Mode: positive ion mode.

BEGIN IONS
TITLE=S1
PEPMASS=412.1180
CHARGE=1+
70.0655 1
86.0967 1
92.0495 4
95.0604 7 C5H7N2+
108.0446 8 C6H6NO+
156.0116 35 C6H6NO2S+
157.0067 3
157.0148 1
184.0874 14 C11H10N3+
185.0907 1
250.0647 100 C11H12N3O2S+
251.0683 12
252.0605 2
END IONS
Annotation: Ion C17H22N3O7S+, likely [M+H]+ of C17H21N3O7S; structure open. (p = 0.98). Retention time: 2.1 min.
Possible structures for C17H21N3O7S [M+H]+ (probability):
  O=S(=O)(Nc1ccccn1)c1ccc(NC2OC(CO)C(O)C(O)C2O)cc1: 25%
  Nc1ccc(S(=O)(=O)N(c2ccccn2)C2OC(CO)C(O)C(O)C2O)cc1 (in silico): 5%
  none of these: 70%

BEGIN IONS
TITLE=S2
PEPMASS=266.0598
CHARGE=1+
68.0499 3
72.0811 5
92.0495 14 C6H6N+
93.0574 5
108.0446 32 C6H6NO+
109.0398 3
110.0477 18 C5H6N2O+•
110.0603 3
111.0555 10 C5H7N2O+
130.0503 8 C5H8NO3+
140.0171 2
156.0117 100 C6H6NO2S+
157.0152 6
158.0074 2
173.0020 4
200.0825 58 C11H10N3O+ (H2O2S lost)
201.0860 7
266.0597 69 precursor
END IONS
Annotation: Ion C11H12N3O3S+, likely [M+H]+ of C11H11N3O3S; structure open. Likely class: Benzene and substituted derivatives. (p = 0.99). Retention time: 2.0 min.
Possible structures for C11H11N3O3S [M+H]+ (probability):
  5-Hydroxysulfapyridine, Nc1ccc(S(=O)(=O)Nc2ccc(O)cn2)cc1: 28%
  Nc1ccc(S(=O)(=O)Nc2ncccc2O)cc1 (in silico): 5%
  none of these: 67%

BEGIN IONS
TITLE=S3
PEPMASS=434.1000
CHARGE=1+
70.0654 3
84.0809 1
86.0966 3
110.0714 1
110.9117 1
116.0347 3
117.0425 1
145.0376 8 C6H6N2NaO+
163.0390 1
272.0466 100 C11H11N3NaO2S+
273.0501 12
274.0421 2
434.0997 72 precursor
END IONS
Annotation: Ion C17H21N3NaO7S+, likely [M+Na]+ of C17H21N3O7S; structure open. Another ion of the same compound would help confirm this. (p = 0.92). Retention time: 2.1 min.

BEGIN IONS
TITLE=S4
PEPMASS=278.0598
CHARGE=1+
70.0655 5 C4H8N+
72.0811 8
84.0810 4
86.0967 6
94.0526 25 C5H6N2+•
95.0604 32 C5H7N2+
116.0709 4
120.0447 8 C7H6NO+
120.0811 4 C8H10N+
136.0396 14 C7H6NO2+
138.0554 6 C7H8NO2+
148.0508 10 C7H6N3O+
149.0237 9 C8H5O3+
157.0067 6 C5H5N2O2S+
184.0068 52 C7H6NO3S+ (C5H6N2 lost)
212.0821 28 C12H10N3O+ (H2O2S lost)
257.0307 4
278.0596 100 precursor
END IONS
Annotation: Ion C12H12N3O3S+, likely [M+H]+ of C12H11N3O3S; structure open. (p = 0.99). Retention time: 2.1 min.
Possible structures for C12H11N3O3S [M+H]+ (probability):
  N-[4-(pyridin-2-ylsulfamoyl)phenyl]formamide, O=CNc1ccc(S(=O)(=O)Nc2ccccn2)cc1 (in silico): 21%
  none of these: 79%

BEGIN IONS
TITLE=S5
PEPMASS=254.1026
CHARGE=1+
55.0547 3
72.0811 36 C4H10N+
73.0845 4
76.0397 17 C2H6NO2+
81.0701 4
84.0808 3
87.0442 10 C4H7O2+
89.0599 5 C4H9O2+
120.0811 3
123.0809 3
133.0862 3
137.0602 100 C8H9O2+
138.0636 8
177.0916 3
179.0707 26 C10H11O3+ (C2H5NO2 lost)
185.0905 3
191.9776 3
217.0524 4
END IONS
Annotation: Ion formula C12H16NO5+; adduct and structure open. Likely class: Carboxylic acids and derivatives. (p = 1.00). Retention time: 2.0 min.

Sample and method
Sample origin: Homo sapiens
MS platform: Q Exactive
Preparation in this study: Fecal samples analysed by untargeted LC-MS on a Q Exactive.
Clinical group: inflammatory bowel disease
Material: feces
Dataset: IBD Stool Samples Metabolomics
Tags: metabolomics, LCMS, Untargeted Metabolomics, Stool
